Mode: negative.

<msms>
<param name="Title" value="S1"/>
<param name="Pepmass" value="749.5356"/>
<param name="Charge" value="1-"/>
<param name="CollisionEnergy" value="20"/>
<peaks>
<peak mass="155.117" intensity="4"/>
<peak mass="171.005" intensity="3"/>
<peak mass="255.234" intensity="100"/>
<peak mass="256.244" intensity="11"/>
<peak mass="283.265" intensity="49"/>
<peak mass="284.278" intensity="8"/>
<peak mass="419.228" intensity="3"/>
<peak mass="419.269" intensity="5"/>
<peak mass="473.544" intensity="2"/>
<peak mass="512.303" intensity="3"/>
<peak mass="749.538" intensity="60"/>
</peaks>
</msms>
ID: Fragments: 283.265 C18H35O2-, 255.234 C16H31O2-. Likely formula C40H79O10P ([M-H]-, ion C40H78O10P-). Retention 261 s.

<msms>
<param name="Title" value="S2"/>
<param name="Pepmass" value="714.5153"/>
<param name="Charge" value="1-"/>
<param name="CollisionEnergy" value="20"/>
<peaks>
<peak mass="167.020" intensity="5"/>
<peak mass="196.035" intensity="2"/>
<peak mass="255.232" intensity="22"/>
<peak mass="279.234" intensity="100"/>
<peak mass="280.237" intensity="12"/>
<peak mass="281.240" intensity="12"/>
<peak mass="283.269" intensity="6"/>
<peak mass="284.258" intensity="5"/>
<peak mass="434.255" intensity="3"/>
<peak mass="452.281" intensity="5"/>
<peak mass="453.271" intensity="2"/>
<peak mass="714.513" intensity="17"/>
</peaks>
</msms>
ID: Main product ions: 452.281 C21H43NO7P-, 284.258 C17H34NO2-, 279.234 C18H31O2-, 255.232 C16H31O2-. Likely formula C39H74NO8P ([M-H]-, ion C39H73NO8P-). Retention 261 s.

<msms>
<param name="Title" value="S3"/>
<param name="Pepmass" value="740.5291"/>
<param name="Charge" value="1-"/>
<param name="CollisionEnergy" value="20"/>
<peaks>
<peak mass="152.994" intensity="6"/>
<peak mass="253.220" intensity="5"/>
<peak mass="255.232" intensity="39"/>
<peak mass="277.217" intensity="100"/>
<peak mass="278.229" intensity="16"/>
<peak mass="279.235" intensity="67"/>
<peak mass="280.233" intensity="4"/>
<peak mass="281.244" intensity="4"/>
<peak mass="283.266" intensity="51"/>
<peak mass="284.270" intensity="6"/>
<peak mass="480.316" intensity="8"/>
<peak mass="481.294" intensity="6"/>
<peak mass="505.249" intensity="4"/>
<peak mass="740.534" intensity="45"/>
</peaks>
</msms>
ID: Peaks explained: 283.266 C18H35O2-, 279.235 C18H31O2-, 277.217 C18H29O2-. Likely formula C41H76NO8P ([M-H]-, ion C41H75NO8P-). Retention 261 s.

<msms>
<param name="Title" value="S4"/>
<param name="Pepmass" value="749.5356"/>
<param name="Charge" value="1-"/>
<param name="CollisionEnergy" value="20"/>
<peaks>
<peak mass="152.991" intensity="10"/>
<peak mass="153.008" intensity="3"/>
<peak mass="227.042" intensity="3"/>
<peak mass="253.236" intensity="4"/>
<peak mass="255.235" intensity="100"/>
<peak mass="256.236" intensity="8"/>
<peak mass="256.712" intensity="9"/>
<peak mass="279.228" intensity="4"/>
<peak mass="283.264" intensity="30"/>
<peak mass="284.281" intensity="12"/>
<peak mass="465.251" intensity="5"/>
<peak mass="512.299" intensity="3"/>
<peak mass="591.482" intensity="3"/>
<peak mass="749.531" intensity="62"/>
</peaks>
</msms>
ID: Fragments: 283.264 C18H35O2-, 255.235 C16H31O2-. Likely formula C40H79O10P ([M-H]-, ion C40H78O10P-). Class: Glycerophospholipids. Retention 261 s.

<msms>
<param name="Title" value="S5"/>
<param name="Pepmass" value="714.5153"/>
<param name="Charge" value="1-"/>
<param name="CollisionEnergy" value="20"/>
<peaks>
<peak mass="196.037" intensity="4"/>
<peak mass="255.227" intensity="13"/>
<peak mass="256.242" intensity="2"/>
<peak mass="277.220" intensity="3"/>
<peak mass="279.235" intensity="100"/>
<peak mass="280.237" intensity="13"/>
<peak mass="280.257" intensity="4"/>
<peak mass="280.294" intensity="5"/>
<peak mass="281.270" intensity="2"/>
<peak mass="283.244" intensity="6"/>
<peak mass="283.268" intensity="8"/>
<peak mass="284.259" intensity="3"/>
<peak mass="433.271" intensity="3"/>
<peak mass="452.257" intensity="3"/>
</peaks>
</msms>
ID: Assigned ions: 283.244 C21H31-, 279.235 C18H31O2-. Likely formula C39H74NO8P ([M-H]-, ion C39H73NO8P-). Retention 261 s.

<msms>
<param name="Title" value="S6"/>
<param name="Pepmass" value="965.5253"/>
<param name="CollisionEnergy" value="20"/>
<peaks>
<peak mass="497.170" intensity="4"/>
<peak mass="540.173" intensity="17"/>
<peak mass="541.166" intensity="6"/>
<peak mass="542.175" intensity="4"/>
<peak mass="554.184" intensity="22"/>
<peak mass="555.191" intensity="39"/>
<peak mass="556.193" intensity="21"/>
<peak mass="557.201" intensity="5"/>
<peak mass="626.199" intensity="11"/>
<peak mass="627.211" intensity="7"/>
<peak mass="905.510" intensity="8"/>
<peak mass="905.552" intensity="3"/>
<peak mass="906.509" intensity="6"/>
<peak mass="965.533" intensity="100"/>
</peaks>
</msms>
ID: Unassigned. Retention 267 s.

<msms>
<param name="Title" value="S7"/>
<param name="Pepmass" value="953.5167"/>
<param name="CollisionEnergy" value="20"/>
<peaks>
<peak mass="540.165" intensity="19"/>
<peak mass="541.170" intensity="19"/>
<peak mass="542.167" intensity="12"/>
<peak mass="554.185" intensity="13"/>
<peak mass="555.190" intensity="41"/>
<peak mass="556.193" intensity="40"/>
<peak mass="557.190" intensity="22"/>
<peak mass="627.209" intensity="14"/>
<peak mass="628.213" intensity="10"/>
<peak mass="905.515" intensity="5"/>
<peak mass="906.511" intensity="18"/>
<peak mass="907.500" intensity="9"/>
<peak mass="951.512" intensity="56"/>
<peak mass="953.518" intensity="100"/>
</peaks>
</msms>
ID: No annotation. Retention 271 s.

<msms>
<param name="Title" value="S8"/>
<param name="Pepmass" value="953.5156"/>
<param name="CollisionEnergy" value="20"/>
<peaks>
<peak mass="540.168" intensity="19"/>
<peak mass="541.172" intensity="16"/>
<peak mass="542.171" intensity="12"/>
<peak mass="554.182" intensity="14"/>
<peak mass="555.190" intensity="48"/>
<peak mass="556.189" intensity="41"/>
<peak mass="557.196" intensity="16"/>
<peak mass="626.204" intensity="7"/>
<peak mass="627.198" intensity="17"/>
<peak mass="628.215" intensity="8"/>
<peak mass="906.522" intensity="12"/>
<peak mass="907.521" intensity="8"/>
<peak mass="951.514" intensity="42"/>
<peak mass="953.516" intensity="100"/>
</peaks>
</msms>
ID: Unassigned. Retention 272 s.

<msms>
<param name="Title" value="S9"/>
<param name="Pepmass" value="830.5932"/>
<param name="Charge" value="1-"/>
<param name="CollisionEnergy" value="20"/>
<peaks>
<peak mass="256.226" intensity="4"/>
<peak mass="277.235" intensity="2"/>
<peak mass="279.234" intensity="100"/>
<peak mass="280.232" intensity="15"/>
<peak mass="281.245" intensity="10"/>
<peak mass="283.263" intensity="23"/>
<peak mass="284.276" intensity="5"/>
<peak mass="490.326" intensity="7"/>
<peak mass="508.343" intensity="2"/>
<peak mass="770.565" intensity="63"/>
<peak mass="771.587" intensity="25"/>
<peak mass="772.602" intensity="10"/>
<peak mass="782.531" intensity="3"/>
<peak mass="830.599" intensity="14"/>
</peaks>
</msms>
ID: Assigned ions: 771.587 C44H84O8P-, 770.565 C43H81NO8P-, 490.326 C25H49NO6P-, 283.263 C18H35O2-, 279.234 C18H31O2-. [M+HCOO]- of PC 18:0_18:2, C44H84NO8P (rule-based lipid annotation). Double-bond positions are not determined. Retention 275 s.

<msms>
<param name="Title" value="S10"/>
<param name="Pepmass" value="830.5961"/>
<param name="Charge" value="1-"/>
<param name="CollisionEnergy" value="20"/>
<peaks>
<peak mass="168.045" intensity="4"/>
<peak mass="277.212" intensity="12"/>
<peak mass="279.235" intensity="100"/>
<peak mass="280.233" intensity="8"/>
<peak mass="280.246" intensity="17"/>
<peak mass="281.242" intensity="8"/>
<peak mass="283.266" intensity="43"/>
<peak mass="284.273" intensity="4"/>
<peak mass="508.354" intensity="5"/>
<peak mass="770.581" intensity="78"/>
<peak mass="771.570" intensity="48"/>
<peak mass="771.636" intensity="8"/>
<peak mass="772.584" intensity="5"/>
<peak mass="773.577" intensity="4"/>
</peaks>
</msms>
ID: Lipid: PC 18:0_18:2 (C44H84NO8P, [M+HCOO]-). Chain lengths come from the fragments; sn-positions and double-bond positions are open. Retention 276 s.

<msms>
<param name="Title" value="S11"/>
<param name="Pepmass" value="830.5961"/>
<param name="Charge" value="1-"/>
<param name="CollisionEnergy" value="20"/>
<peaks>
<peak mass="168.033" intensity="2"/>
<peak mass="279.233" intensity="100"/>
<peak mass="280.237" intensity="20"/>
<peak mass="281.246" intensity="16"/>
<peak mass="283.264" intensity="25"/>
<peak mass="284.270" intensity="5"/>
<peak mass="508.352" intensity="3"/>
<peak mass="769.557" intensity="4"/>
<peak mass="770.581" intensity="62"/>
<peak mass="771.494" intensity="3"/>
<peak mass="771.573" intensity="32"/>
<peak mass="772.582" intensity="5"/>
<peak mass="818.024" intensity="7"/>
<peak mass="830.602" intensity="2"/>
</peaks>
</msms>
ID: Fragment formulas: 772.582 C43H83NO8P-, 283.264 C18H35O2-, 281.246 C18H33O2-, 279.233 C18H31O2-. phosphatidylcholine; PC 36:2; C44H84NO8P; [M+HCOO]-. Only the total of carbons and double bonds is known. Retention 277 s.

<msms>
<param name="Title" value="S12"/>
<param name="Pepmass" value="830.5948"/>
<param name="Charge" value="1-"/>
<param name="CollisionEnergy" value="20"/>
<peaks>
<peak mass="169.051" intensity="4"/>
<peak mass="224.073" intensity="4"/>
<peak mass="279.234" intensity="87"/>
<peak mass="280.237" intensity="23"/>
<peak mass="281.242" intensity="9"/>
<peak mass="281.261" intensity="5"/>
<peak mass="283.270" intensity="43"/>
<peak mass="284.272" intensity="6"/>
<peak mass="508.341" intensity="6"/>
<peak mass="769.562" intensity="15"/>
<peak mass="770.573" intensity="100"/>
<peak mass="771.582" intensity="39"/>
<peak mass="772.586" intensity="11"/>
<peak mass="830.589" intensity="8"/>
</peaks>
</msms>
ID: Fragment formulas: 508.341 C25H51NO7P-, 279.234 C18H31O2-. Likely formula C44H84NO8P ([M+HCOO]-, ion C45H85NO10P-). Class: Glycerophospholipids. Retention 278 s.

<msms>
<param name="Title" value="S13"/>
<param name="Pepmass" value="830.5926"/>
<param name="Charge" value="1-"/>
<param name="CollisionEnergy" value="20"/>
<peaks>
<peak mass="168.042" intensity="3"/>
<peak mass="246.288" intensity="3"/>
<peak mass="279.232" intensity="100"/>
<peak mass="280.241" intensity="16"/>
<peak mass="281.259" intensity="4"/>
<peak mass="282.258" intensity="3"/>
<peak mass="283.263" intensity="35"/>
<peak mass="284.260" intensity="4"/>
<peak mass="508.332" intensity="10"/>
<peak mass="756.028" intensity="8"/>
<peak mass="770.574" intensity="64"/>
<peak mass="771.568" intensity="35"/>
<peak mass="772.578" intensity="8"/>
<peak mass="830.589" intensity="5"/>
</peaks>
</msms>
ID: Peaks explained: 508.332 C28H46NO7-, 283.263 C18H35O2-, 279.232 C18H31O2-. PC 18:0_18:2, C44H84NO8P, [M+HCOO]-; phosphatidylcholine by its class-specific fragments. Retention 279 s.

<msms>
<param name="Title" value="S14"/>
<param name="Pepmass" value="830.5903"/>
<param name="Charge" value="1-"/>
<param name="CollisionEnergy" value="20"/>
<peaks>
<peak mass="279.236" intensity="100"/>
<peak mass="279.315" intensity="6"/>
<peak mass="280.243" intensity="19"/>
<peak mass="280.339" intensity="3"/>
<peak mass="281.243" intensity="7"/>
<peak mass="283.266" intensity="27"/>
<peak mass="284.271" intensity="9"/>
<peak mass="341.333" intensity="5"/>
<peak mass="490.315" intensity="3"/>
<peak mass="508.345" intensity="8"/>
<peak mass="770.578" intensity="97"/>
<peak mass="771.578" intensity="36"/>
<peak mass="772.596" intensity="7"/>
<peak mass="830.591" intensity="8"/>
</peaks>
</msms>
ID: Fragment formulas: 283.266 C18H35O2-, 279.236 C18H31O2-. [M+HCOO]- of PC 18:0_18:2, C44H84NO8P (rule-based lipid annotation). Chain lengths come from the fragments; sn-positions and double-bond positions are open. Retention 279 s.

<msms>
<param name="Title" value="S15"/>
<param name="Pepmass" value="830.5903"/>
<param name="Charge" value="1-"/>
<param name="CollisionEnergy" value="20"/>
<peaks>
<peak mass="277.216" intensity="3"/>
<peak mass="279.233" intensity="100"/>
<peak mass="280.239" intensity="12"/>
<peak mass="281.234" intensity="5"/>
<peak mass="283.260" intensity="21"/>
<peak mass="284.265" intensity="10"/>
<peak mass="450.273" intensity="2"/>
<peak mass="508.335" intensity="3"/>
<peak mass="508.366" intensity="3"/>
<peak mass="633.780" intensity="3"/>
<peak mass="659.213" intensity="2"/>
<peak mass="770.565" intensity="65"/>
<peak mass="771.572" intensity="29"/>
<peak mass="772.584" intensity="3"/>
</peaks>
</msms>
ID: Fragment formulas: 770.565 C43H81NO8P-, 279.233 C18H31O2-. Likely formula C44H84NO8P ([M+HCOO]-, ion C45H85NO10P-). Retention 279 s.

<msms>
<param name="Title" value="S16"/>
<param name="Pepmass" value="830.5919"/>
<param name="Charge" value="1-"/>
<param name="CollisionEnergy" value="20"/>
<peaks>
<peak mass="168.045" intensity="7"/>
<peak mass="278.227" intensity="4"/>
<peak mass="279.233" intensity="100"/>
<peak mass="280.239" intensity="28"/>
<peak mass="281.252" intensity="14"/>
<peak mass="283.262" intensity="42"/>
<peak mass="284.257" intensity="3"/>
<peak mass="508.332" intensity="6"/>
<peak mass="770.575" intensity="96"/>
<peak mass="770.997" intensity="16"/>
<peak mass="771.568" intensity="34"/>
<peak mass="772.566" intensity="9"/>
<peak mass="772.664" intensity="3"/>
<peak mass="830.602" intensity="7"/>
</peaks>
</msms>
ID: Level 3: PC 18:0_18:2 | C44H84NO8P | [M+HCOO]-. Chain lengths come from the fragments; sn-positions and double-bond positions are open. Retention 280 s.

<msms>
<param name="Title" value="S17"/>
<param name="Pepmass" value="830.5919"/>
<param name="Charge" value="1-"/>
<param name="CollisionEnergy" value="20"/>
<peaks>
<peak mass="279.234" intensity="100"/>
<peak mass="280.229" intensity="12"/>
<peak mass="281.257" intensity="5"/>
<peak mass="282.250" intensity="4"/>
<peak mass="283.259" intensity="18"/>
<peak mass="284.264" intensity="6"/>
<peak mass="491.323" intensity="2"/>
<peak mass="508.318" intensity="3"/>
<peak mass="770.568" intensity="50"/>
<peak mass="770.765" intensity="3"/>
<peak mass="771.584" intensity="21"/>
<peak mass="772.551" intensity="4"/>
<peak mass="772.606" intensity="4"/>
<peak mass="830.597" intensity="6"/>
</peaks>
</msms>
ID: Assigned ions: 770.568 C43H81NO8P-, 279.234 C18H31O2-. Likely formula C44H84NO8P ([M+HCOO]-, ion C45H85NO10P-). Retention 280 s.

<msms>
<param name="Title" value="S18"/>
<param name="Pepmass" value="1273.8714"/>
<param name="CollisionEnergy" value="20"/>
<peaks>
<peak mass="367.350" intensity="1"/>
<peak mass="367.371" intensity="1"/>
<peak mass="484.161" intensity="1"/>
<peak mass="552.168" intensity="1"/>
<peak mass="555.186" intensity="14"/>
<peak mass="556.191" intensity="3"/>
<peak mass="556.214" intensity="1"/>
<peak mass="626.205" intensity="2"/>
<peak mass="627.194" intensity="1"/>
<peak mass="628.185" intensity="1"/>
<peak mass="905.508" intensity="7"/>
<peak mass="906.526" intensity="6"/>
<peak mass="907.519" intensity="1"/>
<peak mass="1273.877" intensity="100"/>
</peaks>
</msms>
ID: Unknown. Retention 281 s.

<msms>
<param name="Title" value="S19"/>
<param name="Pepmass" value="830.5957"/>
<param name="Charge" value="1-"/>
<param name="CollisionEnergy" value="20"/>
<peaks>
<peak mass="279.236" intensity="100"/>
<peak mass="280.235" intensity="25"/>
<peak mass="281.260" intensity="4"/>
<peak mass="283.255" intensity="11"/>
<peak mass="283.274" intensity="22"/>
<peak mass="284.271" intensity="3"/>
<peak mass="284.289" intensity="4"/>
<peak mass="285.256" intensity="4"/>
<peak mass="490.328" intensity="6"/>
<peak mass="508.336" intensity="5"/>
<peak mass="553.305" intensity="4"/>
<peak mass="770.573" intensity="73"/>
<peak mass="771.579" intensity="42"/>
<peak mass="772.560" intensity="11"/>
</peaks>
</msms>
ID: Main product ions: 508.336 C25H51NO7P-, 490.328 C25H49NO6P-, 279.236 C18H31O2-. Likely formula C44H84NO8P ([M+HCOO]-, ion C45H85NO10P-). Retention 281 s.

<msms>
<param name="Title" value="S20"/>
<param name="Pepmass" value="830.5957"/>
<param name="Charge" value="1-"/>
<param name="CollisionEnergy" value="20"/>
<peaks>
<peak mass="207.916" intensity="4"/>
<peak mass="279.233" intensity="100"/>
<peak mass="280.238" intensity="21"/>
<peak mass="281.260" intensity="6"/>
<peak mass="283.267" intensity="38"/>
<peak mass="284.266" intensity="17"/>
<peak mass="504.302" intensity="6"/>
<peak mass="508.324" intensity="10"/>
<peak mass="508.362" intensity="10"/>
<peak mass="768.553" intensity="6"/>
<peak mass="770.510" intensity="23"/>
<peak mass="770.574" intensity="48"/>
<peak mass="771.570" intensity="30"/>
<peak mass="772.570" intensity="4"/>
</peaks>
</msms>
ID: Peaks explained: 768.553 C43H79NO8P-, 508.324 C28H46NO7-, 283.267 C18H35O2-, 279.233 C18H31O2-. Level 3: PC 18:0_18:2 | C44H84NO8P | [M+HCOO]-. Double-bond positions are not determined. Retention 282 s.

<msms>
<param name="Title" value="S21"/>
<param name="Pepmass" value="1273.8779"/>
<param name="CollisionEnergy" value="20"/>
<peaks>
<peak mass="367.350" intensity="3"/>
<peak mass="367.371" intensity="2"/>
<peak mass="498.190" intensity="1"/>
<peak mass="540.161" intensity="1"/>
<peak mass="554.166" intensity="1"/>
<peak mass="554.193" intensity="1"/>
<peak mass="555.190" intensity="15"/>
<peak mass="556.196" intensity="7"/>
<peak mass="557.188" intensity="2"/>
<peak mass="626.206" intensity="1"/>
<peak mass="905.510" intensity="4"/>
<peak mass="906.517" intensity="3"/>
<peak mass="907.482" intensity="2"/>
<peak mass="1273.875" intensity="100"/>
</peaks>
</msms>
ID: No confident match or formula. Retention 282 s.

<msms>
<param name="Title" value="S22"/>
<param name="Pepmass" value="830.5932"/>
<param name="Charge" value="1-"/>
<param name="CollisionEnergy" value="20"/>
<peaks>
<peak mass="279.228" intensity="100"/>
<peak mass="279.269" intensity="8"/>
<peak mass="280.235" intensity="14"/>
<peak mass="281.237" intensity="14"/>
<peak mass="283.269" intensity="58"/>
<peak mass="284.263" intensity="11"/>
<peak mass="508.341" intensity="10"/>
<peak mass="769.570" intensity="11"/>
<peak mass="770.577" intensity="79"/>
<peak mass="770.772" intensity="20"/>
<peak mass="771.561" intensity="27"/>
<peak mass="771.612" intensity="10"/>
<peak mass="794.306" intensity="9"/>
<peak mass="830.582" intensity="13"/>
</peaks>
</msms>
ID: Main product ions: 771.561 C43H80O9P-, 769.570 C44H82O8P-, 508.341 C25H51NO7P-, 279.269 C19H35O-. Likely formula C44H84NO8P ([M+HCOO]-, ion C45H85NO10P-). Retention 283 s.

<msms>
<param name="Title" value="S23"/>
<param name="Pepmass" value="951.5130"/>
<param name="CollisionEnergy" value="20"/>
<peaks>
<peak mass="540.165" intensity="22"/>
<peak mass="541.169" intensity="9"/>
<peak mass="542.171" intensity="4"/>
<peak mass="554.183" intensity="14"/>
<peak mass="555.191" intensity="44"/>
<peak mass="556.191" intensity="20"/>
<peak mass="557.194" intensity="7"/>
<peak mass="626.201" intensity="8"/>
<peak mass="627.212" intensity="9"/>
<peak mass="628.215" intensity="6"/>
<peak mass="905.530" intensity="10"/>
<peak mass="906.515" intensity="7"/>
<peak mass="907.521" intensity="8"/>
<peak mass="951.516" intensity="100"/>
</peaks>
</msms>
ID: Unknown. Retention 284 s.

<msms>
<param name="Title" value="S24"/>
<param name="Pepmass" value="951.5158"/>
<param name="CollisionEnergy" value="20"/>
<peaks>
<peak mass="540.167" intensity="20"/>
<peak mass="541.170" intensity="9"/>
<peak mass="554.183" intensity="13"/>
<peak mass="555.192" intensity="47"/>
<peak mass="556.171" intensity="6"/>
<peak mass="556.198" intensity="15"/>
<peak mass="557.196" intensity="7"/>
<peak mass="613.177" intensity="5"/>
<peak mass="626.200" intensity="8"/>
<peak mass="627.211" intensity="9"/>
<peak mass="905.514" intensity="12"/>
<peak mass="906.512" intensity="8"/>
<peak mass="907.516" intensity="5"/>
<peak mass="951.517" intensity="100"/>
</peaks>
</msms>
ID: No confident match or formula. Retention 285 s.

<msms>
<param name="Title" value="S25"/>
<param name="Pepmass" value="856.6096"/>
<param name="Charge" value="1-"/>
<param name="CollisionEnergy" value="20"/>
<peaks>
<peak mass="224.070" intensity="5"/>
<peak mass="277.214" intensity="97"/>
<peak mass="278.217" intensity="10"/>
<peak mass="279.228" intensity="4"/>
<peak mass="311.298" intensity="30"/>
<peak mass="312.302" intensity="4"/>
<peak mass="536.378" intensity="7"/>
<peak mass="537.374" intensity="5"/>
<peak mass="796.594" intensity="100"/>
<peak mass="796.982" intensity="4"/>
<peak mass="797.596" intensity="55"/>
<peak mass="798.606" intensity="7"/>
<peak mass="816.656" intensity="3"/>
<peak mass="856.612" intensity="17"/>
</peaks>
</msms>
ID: Fragments are those of a phosphatidylcholine. Mass fits PC 18:3_20:0, C46H86NO8P, as [M+HCOO]-. Double-bond positions are not determined. Retention 287 s.

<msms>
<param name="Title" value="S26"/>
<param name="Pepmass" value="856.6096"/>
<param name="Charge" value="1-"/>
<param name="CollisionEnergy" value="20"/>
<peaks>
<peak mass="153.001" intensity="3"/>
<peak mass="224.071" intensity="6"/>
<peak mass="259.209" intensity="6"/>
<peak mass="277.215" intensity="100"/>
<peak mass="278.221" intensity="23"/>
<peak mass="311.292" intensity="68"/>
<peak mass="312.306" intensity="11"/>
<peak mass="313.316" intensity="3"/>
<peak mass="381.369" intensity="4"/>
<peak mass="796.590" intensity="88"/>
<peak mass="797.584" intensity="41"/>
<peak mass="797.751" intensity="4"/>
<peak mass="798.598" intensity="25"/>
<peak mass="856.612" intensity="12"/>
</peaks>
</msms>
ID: Assigned ions: 311.292 C20H39O2-, 277.215 C18H29O2-. phosphatidylcholine; PC 18:3_20:0; C46H86NO8P; [M+HCOO]-. Retention 288 s.

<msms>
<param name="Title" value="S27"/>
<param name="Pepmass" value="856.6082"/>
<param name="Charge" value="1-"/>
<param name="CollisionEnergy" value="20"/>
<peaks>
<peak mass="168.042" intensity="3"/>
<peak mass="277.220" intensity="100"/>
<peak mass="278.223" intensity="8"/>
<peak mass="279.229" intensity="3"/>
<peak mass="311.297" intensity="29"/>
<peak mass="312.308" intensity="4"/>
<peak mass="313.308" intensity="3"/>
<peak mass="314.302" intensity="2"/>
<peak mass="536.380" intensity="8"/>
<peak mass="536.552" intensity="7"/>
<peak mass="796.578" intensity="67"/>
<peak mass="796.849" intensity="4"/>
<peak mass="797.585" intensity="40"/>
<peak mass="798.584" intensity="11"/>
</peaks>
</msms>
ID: Assigned ions: 796.578 C45H83NO8P-, 311.297 C20H39O2-, 277.220 C18H29O2-. [M+HCOO]- of PC 18:3_20:0, C46H86NO8P (rule-based lipid annotation). Chain lengths come from the fragments; sn-positions and double-bond positions are open. Retention 288 s.

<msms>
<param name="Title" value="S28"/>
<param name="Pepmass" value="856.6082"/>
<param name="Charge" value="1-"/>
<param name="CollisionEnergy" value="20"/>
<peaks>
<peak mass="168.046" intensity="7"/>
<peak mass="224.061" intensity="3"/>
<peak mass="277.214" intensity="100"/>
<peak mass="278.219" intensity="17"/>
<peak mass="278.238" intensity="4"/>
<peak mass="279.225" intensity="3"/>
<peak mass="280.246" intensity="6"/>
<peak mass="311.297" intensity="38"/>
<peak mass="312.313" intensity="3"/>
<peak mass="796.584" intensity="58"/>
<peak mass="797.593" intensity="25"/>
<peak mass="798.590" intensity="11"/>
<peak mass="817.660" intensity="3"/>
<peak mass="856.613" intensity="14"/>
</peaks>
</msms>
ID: Main product ions: 796.584 C45H83NO8P-, 311.297 C20H39O2-, 168.046 C11H6NO-. phosphatidylcholine; PC 18:3_20:0; C46H86NO8P; [M+HCOO]-. Chain lengths come from the fragments; sn-positions and double-bond positions are open. Retention 289 s.

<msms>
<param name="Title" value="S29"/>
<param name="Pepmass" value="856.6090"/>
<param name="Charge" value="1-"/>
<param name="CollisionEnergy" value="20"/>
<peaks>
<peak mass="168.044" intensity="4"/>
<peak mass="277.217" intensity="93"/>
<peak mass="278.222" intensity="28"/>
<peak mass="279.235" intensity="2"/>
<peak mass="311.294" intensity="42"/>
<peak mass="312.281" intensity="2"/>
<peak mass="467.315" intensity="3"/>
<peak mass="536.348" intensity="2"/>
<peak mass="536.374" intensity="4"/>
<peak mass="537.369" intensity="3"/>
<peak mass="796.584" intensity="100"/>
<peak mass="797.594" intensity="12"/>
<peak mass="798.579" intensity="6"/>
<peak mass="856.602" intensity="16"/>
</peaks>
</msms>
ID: Peaks explained: 796.584 C45H83NO8P-, 277.217 C18H29O2-. Lipid: PC 18:3_20:0 (C46H86NO8P, [M+HCOO]-). Double-bond positions are not determined. Retention 289 s.

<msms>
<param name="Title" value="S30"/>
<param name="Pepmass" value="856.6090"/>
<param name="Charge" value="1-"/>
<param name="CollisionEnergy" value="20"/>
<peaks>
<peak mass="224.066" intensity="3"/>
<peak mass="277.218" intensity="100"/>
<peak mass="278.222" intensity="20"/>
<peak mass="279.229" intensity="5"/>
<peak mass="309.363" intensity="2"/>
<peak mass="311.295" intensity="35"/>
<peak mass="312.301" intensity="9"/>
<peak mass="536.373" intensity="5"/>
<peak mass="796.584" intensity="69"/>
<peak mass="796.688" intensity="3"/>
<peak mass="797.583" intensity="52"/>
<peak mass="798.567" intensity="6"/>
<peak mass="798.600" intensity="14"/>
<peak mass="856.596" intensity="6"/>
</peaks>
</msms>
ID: Assigned ions: 796.584 C45H83NO8P-, 277.218 C18H29O2-. [M+HCOO]- of PC 18:3_20:0, C46H86NO8P (rule-based lipid annotation). Retention 289 s.

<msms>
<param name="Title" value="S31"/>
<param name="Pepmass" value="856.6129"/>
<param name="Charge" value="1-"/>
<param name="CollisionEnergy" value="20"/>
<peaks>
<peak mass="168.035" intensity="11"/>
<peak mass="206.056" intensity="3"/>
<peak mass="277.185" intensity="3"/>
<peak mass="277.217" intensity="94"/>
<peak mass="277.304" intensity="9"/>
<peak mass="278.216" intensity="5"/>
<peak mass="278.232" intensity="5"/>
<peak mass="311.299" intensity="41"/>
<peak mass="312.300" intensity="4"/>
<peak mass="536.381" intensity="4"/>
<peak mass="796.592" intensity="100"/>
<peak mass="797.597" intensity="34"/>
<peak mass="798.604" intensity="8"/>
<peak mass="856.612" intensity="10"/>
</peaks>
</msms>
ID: Assigned ions: 311.299 C20H39O2-, 278.232 C14H32NO4-, 277.217 C18H29O2-. PC 18:3_20:0, C46H86NO8P, [M+HCOO]-; phosphatidylcholine by its class-specific fragments. Double-bond positions are not determined. Retention 290 s.

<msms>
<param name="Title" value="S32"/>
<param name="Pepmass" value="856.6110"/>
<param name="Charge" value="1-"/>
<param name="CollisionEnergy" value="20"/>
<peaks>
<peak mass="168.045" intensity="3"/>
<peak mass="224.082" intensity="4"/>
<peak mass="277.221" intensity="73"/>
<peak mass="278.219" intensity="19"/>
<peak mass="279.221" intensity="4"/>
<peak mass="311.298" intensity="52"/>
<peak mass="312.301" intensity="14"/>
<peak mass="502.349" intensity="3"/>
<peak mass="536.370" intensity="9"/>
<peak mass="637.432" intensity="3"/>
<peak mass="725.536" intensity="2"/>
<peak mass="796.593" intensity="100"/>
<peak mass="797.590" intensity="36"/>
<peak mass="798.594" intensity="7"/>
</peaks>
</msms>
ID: Main product ions: 536.370 C27H55NO7P-, 311.298 C20H39O2-. phosphatidylcholine; PC 18:3_20:0; C46H86NO8P; [M+HCOO]-. Chain lengths come from the fragments; sn-positions and double-bond positions are open. Retention 292 s.

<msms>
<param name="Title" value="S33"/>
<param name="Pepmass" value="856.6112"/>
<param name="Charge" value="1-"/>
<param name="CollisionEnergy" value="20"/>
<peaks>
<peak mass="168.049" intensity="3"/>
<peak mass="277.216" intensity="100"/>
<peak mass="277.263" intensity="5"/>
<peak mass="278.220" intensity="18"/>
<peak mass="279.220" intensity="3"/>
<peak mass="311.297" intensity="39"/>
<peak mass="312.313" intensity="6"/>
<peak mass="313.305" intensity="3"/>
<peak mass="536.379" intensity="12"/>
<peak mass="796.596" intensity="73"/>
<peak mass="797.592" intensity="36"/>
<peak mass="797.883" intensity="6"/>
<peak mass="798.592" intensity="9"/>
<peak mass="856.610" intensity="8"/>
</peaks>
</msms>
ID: Main product ions: 311.297 C20H39O2-, 277.216 C18H29O2-. [M+HCOO]- of PC 18:3_20:0, C46H86NO8P (rule-based lipid annotation). Double-bond positions are not determined. Retention 292 s.

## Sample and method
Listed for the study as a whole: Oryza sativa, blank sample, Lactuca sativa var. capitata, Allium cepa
MS platform: Waters Xevo G2 Q-Tof
Sample metadata: organism: Valerianella locusta; growth med: soil (promix and vermiculite); tissue: leaf, stem
Data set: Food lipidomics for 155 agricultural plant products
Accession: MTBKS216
